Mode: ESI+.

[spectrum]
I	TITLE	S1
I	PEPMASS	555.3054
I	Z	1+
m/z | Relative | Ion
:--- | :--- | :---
555.304 | 100 | C27H39N8O5+ (precursor)
528.313 | 10 | 
527.308 | 64 | C26H39N8O4+ (loss of CO)
510.283 | 4 | C26H36N7O4+ (loss of CH3NO)
408.235 | 4 | C18H30N7O4+ (loss of C9H9NO)
399.202 | 2 | 
371.207 | 4 | C20H27N4O3+ (loss of C7H12N4O2)
157.107 | 3 | 
70.065 | 2 | 
Annotation: Likely formula C27H38N8O5 ([M+H]+, ion C27H39N8O5+). Confidence 0.96.
Candidates for C27H38N8O5 [M+H]+, with the chance of each: 0.07 N=C(N)NCCCC1NC(=O)C(Cc2ccccc2)NC(=O)CNC(=O)C2CCCN2C(=O)C2CCCN2C1=O (in silico) | 0.05 N=C(N)NCCCC1NC(=O)C2CCCN2C(=O)C(Cc2ccccc2)NC(=O)CNC(=O)C2CCCN2C1=O (in silico) | 0.03 N=C(N)NCCCC1NC(=O)C2CCCN2C(=O)CNC(=O)C2CCCN2C(=O)C(Cc2ccccc2)NC1=O (in silico) | 0.85 other

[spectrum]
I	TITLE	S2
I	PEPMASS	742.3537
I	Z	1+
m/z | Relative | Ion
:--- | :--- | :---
742.351 | 100 | C34H48N9O10+ (precursor)
724.339 | 2 | C34H46N9O9+ (loss of H2O)
654.308 | 1 | 
653.304 | 3 | C31H41N8O8+ (loss of C3H7NO2)
635.292 | 1 | C31H39N8O7+ (loss of C3H9NO3)
629.265 | 3 | C28H37N8O9+ (loss of C6H11NO)
566.272 | 9 | 
492.207 | 8 | 
481.182 | 1 | 
475.184 | 1 | 
438.232 | 1 | 
437.229 | 10 | 
403.160 | 1 | 
324.144 | 1 | 
316.129 | 6 | C16H18N3O4+
251.150 | 14 | C12H19N4O2+
234.123 | 2 | C12H16N3O2+
223.154 | 1 | 
216.101 | 1 | 
166.061 | 3 | C7H8N3O2+
159.092 | 1 | C10H11N2+
110.071 | 1 | C5H8N3+
Annotation: Likely formula C34H47N9O10 ([M+H]+, ion C34H48N9O10+). Confidence 0.97.

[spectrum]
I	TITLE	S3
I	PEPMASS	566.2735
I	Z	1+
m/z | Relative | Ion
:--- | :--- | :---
566.271 | 45 | C28H36N7O6+ (precursor)
538.276 | 14 | C27H36N7O5+ (loss of CO)
481.183 | 23 | C23H25N6O6+ (loss of C5H11N)
463.171 | 4 | 
453.188 | 10 | C22H25N6O5+ (loss of C6H11NO)
449.212 | 4 | 
438.230 | 4 | 
437.228 | 53 | C23H29N6O3+ (loss of C5H7NO3)
435.177 | 8 | C22H23N6O4+ (loss of C6H13NO2)
324.144 | 6 | 
316.128 | 6 | C16H18N3O4+
252.153 | 5 | 
251.151 | 100 | C12H19N4O2+
234.124 | 22 | C12H16N3O2+
223.155 | 13 | C11H19N4O+
166.061 | 19 | C7H8N3O2+
110.072 | 19 | C5H8N3+
Annotation: Likely formula C28H35N7O6 ([M+H]+, ion C28H36N7O6+). Confidence 0.98.

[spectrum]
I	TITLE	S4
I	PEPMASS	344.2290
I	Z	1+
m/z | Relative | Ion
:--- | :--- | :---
177.112 | 6 | C8H17O4+ (*CCOCCOCCOCCO)
133.086 | 38 | C6H13O3+ (*CCOCCOCCO)
89.060 | 100 | C4H9O2+ (*CCOCCO)
45.034 | 80 | C2H5O+
Annotation: Best structure, with high confidence: heptaethylene glycol, OCCOCCOCCOCCOCCOCCOCCO (C14H30O8, [M+NH4]+). Confidence 0.96.
Candidates for C14H30O8 [M+NH4]+, with the chance of each: 0.96 heptaethylene glycol, OCCOCCOCCOCCOCCOCCOCCO | 0.04 other

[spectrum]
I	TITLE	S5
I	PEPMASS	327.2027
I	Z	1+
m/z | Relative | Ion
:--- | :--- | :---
133.086 | 19 | C6H13O3+ (*CCOCCOCCO)
89.060 | 73 | C4H9O2+ (*CCOCCO)
45.034 | 100 | C2H5O+
Annotation: Best structure, with high confidence: heptaethylene glycol, OCCOCCOCCOCCOCCOCCOCCO (C14H30O8, [M+H]+). Confidence 0.92.
Candidates for C14H30O8 [M+H]+, with the chance of each: 0.92 heptaethylene glycol, OCCOCCOCCOCCOCCOCCOCCO | 0.08 other

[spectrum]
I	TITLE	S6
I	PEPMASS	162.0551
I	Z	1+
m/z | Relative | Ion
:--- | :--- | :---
162.054 | 10 | C9H8NO2+ (precursor)
146.071 | 5 | 
144.044 | 10 | C9H6NO+ (loss of H2O)
135.077 | 4 | 
134.060 | 35 | C8H8NO+ (loss of CO)
115.055 | 11 | 
106.065 | 43 | C7H8N+ (loss of C2O2)
105.043 | 5 | 
100.914 | 5 | 
94.063 | 5 | 
91.053 | 5 | 
89.039 | 7 | C7H5+ (loss of C2H3NO2)
82.950 | 6 | 
79.054 | 100 | C6H7+ (loss of C3HNO2)
78.034 | 4 | C5H4N+ (loss of C4H4O2)
77.039 | 23 | C6H5+ (loss of C3H3NO2)
58.030 | 6 | 
56.965 | 6 | 
56.049 | 7 | 
56.013 | 8 | 
53.938 | 4 | 
40.987 | 5 | 
Annotation: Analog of 2-hydroxy-6,7-dihydro-5H-cyclopenta[b]pyridine-3-carboxylic acid (O=C(O)c1cc2c([nH]c1=O)CCC2); mass difference -18.0106, -H2O. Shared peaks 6, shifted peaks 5. Ion formula C9H8NO2+. The scaffold is a hypothesis.

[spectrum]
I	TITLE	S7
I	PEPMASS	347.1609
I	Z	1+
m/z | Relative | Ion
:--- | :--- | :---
347.159 | 39 | C18H23N2O5+ (precursor)
329.149 | 22 | C18H21N2O4+ (loss of H2O)
316.135 | 4 | 
315.134 | 100 | C17H19N2O4+ (loss of CH4O)
288.121 | 7 | C16H18NO4+ (loss of C2H5NO)
287.139 | 12 | C16H19N2O3+ (loss of C2H4O2)
274.107 | 25 | C15H16NO4+ (loss of C3H7NO)
273.122 | 81 | C15H17N2O3+ (loss of C3H6O2)
256.096 | 6 | C15H14NO3+ (loss of C3H9NO2)
255.113 | 12 | C15H15N2O2+ (loss of C3H8O3)
228.100 | 4 | 
227.117 | 3 | 
Annotation: The ion is C18H23N2O5+. Confidence 0.99.

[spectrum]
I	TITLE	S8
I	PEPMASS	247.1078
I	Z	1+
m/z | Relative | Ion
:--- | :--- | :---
202.105 | 4 | 
201.139 | 4 | 
188.071 | 59 | C11H10NO2+ (*C(Cc1c[nH]c2ccccc12)C(=O)O)
184.073 | 7 | 
174.020 | 4 | 
172.862 | 7 | 
170.060 | 17 | C11H8NO+ (loss of C2H7NO2)
169.075 | 5 | C11H9N2+ (loss of C2H6O3)
165.052 | 3 | 
160.074 | 4 | 
159.091 | 100 | C10H11N2+ tryptophan immonium
158.086 | 3 | 
146.095 | 3 | 
146.059 | 43 | C9H8NO+ (loss of C4H7NO2)
144.079 | 10 | 
142.064 | 4 | C10H8N+ (loss of C3H7NO3)
132.081 | 21 | C9H10N+ (*Cc1c[nH]c2ccccc12)
130.065 | 44 | C9H8N+ indolylmethyl (quinolinium)
118.063 | 3 | 
Annotation: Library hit: N-Acetyltryptophan; C13H14N2O3; [M+H]+; CC(O)=NC(Cc1c[nH]c2ccccc12)C(=O)O.

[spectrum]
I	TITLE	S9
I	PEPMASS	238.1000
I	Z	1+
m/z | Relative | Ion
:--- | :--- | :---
238.099 | 98 | C13H17ClNO+ (precursor)
220.089 | 8 | C13H15ClN+ (loss of H2O)
185.119 | 6 | 
184.052 | 12 | C9H11ClNO+ (loss of C4H6)
182.036 | 5 | C9H9ClNO+ (loss of C4H8)
168.057 | 3 | 
167.049 | 86 | C9H10ClN+•
167.025 | 19 | C9H8ClO+ (loss of C4H9N)
166.042 | 49 | C9H9ClN+ (loss of C4H8O)
139.031 | 100 | C8H8Cl+ (loss of C5H9NO)
132.080 | 20 | C9H10N+ (loss of C4H7ClO)
131.073 | 61 | C9H9N+•
130.065 | 7 | C9H8N+ (loss of C4H9ClO)
103.054 | 8 | C8H7+ (loss of C5H10ClNO)
72.081 | 35 | C4H10N+ (loss of C9H7ClO)
71.073 | 32 | 
70.065 | 5 | C4H8N+ (loss of C9H9ClO)
56.050 | 7 | C3H6N+ (loss of C10H11ClO)
55.054 | 22 | C4H7+ (loss of C9H10ClNO)
Annotation: The ion is C13H17ClNO+. Confidence 1.00.

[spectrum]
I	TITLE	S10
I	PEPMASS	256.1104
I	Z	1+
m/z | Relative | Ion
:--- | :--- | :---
238.099 | 100 | C13H17ClNO+ (loss of H2O)
220.089 | 5 | C13H15ClN+ (loss of 2 H2O)
184.052 | 8 | C9H11ClNO+ (loss of C4H8O)
182.037 | 4 | C9H9ClNO+ (loss of C4H10O)
167.049 | 36 | C9H10ClN+•
167.026 | 8 | C9H8ClO+ (loss of C4H11NO)
166.041 | 26 | C9H9ClN+ (loss of C4H10O2)
139.031 | 30 | C8H8Cl+ (loss of C5H11NO2)
132.080 | 3 | C9H10N+ (loss of C4H9ClO2)
131.073 | 23 | C9H9N+•
73.065 | 4 | 
72.081 | 12 | C4H10N+ (loss of C9H9ClO2)
71.073 | 11 | 
70.065 | 4 | C4H8N+ (loss of C9H11ClO2)
55.055 | 7 | C4H7+
Annotation: C13H18ClNO2, seen as [M+H]+. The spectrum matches Radafaxine, CC1NC(C)(C)COC1(O)c1cccc(Cl)c1 (MSI level 2).

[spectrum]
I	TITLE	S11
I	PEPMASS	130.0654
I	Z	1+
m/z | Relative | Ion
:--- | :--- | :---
130.065 | 100 | C9H8N+ (precursor)
128.049 | 8 | 
104.049 | 2 | C7H6N+ (loss of C2H2)
103.054 | 40 | C8H7+ (loss of HCN)
102.046 | 1 | 
77.038 | 42 | C6H5+ (loss of C3H3N)
72.937 | 2 | 
56.943 | 15 | 
55.935 | 2 | 
51.023 | 3 | C4H3+ (loss of C5H5N)
Annotation: The ion is C9H8N+. Confidence 1.00.

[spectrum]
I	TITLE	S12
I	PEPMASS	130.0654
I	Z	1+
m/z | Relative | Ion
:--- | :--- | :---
130.065 | 100 | C9H8N+ (precursor)
128.049 | 9 | 
104.050 | 3 | C7H6N+ (loss of C2H2)
103.054 | 48 | C8H7+ (loss of HCN)
102.047 | 3 | 
77.039 | 52 | C6H5+ (loss of C3H3N)
72.937 | 2 | 
71.929 | 2 | 
56.943 | 13 | 
55.935 | 2 | 
51.024 | 3 | C4H3+ (loss of C5H5N)
Annotation: The ion is C9H8N+. Confidence 1.00.

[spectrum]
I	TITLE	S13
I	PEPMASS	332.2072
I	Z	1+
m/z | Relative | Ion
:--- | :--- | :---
332.205 | 66 | C16H30NO6+ (precursor)
255.121 | 28 | 
232.985 | 7 | 
227.126 | 11 | 
218.870 | 8 | 
207.010 | 13 | 
171.101 | 100 | C9H15O3+ (loss of C7H15NO3)
158.117 | 5 | C8H16NO2+ (loss of C8H14O4)
153.091 | 14 | C9H13O2+ (loss of C7H17NO4)
144.101 | 12 | 
143.107 | 5 | C8H15O2+ (loss of C8H15NO4)
135.081 | 6 | C9H11O+ (loss of C7H19NO5)
125.096 | 66 | C8H13O+
107.084 | 13 | 
97.102 | 7 | 
90.053 | 4 | 
85.028 | 79 | C4H5O2+
83.085 | 5 | C6H11+
60.082 | 48 | C3H10N+
55.053 | 5 | 
44.997 | 5 | CHO2+
44.049 | 6 | C2H6N+
Annotation: Fragments are those of a acylcarnitine. Mass fits CAR 9:1;O2, C16H29NO6, as [M+H]+.

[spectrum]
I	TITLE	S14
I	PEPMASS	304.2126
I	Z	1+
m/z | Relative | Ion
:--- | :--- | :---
304.211 | 21 | C15H30NO5+ (precursor)
145.049 | 8 | C6H9O4+ (loss of C9H21NO)
144.102 | 4 | C7H14NO2+ (loss of C8H16O3)
125.096 | 9 | C8H13O+ (loss of C7H17NO4)
103.039 | 4 | 
97.101 | 4 | C7H13+
85.029 | 100 | C4H5O2+
60.081 | 13 | C3H10N+
Annotation: CAR 8:0;O, C15H29NO5, [M+H]+; acylcarnitine by its class-specific fragments.

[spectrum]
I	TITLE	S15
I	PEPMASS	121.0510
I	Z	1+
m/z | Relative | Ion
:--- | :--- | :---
121.051 | 100 | C5H5N4+ (precursor)
105.072 | 2 | 
94.040 | 50 | C4H4N3+ (loss of HCN)
91.055 | 2 | 
77.038 | 4 | 
67.029 | 18 | C3H3N2+ (loss of C2H2N2)
65.040 | 2 | 
52.018 | 4 | C3H2N+ (loss of C2H3N3)
43.030 | 2 | 
Annotation: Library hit: Purine; C5H4N4; [M+H]+; c1ncc2nc[nH]c2n1.

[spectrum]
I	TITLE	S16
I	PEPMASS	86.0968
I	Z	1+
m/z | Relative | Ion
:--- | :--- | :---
69.033 | 9 | 
58.066 | 4 | 
57.937 | 6 | 
57.058 | 35 | 
56.941 | 5 | 
56.051 | 21 | 
55.935 | 6 | 
44.992 | 22 | 
44.050 | 80 | C2H6N+ (loss of C3H6)
44.013 | 12 | 
43.054 | 58 | C3H7+ (loss of C2H5N)
41.039 | 100 | C3H5+ (loss of C2H7N)
41.002 | 13 | 
40.971 | 24 | 
Annotation: Likely formula C5H11N ([M+H]+, ion C5H12N+). Confidence 0.94.

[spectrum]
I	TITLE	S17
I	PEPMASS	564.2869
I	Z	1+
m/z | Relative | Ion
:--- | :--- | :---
517.504 | 5 | 
475.569 | 9 | 
473.841 | 8 | 
472.236 | 7 | 
447.185 | 4 | C20H31O11+ (loss of C2H15NO4)
426.238 | 6 | 
389.081 | 4 | 
371.227 | 100 | C16H35O9+ (loss of C6H11NO6)
371.163 | 4 | 
353.215 | 5 | 
347.034 | 6 | 
341.089 | 8 | 
337.191 | 5 | 
327.194 | 6 | 
195.115 | 4 | 
177.113 | 35 | C8H17O4+
133.085 | 35 | C6H13O3+
122.024 | 4 | 
90.063 | 5 | 
89.060 | 64 | C4H9O2+
87.045 | 6 | 
45.034 | 24 | C2H5O+
Annotation: Likely formula C22H42O15 ([M+NH4]+, ion C22H46NO15+). Class: Organooxygen compounds. Confidence 0.93.
Candidates for C22H42O15 [M+NH4]+, with the chance of each: 0.16 O=C(O)C1OC(OCCOCCOCCOCCOCCOCCOCCOCCO)C(O)C(O)C1O (in silico) | 0.84 other

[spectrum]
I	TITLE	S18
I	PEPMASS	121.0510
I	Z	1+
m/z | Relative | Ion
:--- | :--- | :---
121.051 | 100 | C5H5N4+ (precursor)
94.040 | 64 | C4H4N3+ (loss of HCN)
77.038 | 5 | 
77.013 | 2 | C4HN2+ (loss of CH4N2)
67.029 | 19 | C3H3N2+ (loss of C2H2N2)
52.019 | 2 | C3H2N+ (loss of C2H3N3)
43.030 | 3 | 
Annotation: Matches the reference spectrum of Purine. Formula C5H4N4, ion [M+H]+, structure c1ncc2nc[nH]c2n1.

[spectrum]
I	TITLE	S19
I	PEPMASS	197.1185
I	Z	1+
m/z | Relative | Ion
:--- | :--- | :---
197.119 | 17 | C11H17O3+ (precursor)
179.106 | 50 | C11H15O2+ (loss of H2O)
161.096 | 21 | C11H13O+ (loss of 2 H2O)
135.116 | 34 | C10H15+ (loss of CH2O3)
133.101 | 100 | C10H13+ (loss of CH2O2 + H2O)
130.067 | 7 | 
128.025 | 7 | 
123.115 | 9 | 
121.063 | 7 | 
119.087 | 10 | 
119.048 | 9 | C8H7O+ (loss of C3H10O2)
109.066 | 7 | 
107.085 | 78 | C8H11+ (loss of C3H6O3)
105.070 | 21 | C8H9+ (loss of C3H8O3)
95.048 | 22 | C6H7O+ (loss of C5H10O2)
93.071 | 35 | 
91.054 | 27 | C7H7+ (loss of C4H10O3)
84.081 | 7 | 
79.055 | 12 | 
77.038 | 10 | 
69.070 | 13 | 
58.066 | 7 | 
Annotation: Tentative: Loliolide (C11H16O3, [M+H]+), C1(O)CC(C)(C)C2=CC(=O)OC2(C)C1, or a close isomer.

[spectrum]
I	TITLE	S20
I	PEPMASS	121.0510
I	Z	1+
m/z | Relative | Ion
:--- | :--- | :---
121.051 | 100 | C5H5N4+ (precursor)
94.040 | 48 | C4H4N3+ (loss of HCN)
79.941 | 3 | 
77.038 | 4 | 
67.030 | 20 | C3H3N2+ (loss of C2H2N2)
52.018 | 7 | C3H2N+ (loss of C2H3N3)
44.993 | 2 | 
Annotation: [M+H]+, C5H4N4, c1ncc2nc[nH]c2n1, Purine [level 2].

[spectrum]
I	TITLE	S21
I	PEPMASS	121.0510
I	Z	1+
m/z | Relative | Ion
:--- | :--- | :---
121.051 | 100 | C5H5N4+ (precursor)
94.040 | 66 | C4H4N3+ (loss of HCN)
79.943 | 3 | 
77.039 | 3 | 
67.030 | 17 | C3H3N2+ (loss of C2H2N2)
65.038 | 3 | 
52.018 | 4 | C3H2N+ (loss of C2H3N3)
Annotation: Purine, C5H4N4, [M+H]+, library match (level 2). SMILES c12cncnc1[nH]cn2.

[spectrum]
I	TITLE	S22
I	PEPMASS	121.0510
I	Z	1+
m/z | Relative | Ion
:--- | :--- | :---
121.051 | 100 | C5H5N4+ (precursor)
104.057 | 6 | 
94.040 | 73 | C4H4N3+ (loss of HCN)
78.045 | 4 | 
77.039 | 3 | 
67.029 | 24 | C3H3N2+ (loss of C2H2N2)
60.985 | 2 | 
52.019 | 4 | 
43.030 | 3 | 
42.034 | 3 | 
Annotation: [M+H]+ of Purine (C5H4N4); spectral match. [nH]1cnc2cncnc12.

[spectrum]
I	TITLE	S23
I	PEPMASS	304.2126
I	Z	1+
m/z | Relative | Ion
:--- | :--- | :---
304.212 | 17 | C15H30NO5+ (precursor)
227.127 | 4 | 
145.050 | 9 | C6H9O4+ (loss of C9H21NO)
144.102 | 3 | 
125.096 | 8 | C8H13O+ (loss of C7H17NO4)
103.039 | 5 | C4H7O3+
97.101 | 5 | C7H13+
85.029 | 100 | C4H5O2+
60.082 | 12 | C3H10N+
Annotation: acylcarnitine; CAR 8:0;O; C15H29NO5; [M+H]+.

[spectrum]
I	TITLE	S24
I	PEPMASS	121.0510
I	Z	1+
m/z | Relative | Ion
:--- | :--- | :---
121.051 | 100 | C5H5N4+ (precursor)
104.057 | 3 | 
94.040 | 52 | C4H4N3+ (loss of HCN)
77.039 | 3 | 
67.029 | 17 | C3H3N2+ (loss of C2H2N2)
65.039 | 2 | 
60.987 | 2 | 
52.018 | 3 | C3H2N+ (loss of C2H3N3)
40.018 | 2 | C2H2N+ (loss of C3H3N3)
Annotation: Level 2: Purine | C5H4N4 | [M+H]+ | c1ncc2nc[nH]c2n1.

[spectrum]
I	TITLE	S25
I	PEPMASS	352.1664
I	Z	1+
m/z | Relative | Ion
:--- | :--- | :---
205.097 | 21 | C11H13N2O2+ (*NC(Cc1c[nH]c2ccccc12)C(=O)O)
188.071 | 62 | C11H10NO2+ (*C(Cc1c[nH]c2ccccc12)C(=O)O)
175.087 | 5 | C10H11N2O+ (loss of C10H11NO2)
159.092 | 3 | C10H11N2+ tryptophan immonium
146.060 | 3 | C9H8NO+
120.081 | 100 | C8H10N+ phenylalanine immonium
Annotation: C20H21N3O3, seen as [M+H]+. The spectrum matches H-phe-trp-oh, c1cccc(CC(N)C(=O)NC(Cc2c[nH]c3ccccc23)C(=O)O)c1 (MSI level 2).

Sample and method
Organism: Homo sapiens
Instrument: 6545 Q-TOF LC/MS
Study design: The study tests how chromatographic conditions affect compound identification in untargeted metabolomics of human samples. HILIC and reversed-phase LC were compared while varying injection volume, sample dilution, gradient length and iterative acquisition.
Dose: 40 uL injection
Study: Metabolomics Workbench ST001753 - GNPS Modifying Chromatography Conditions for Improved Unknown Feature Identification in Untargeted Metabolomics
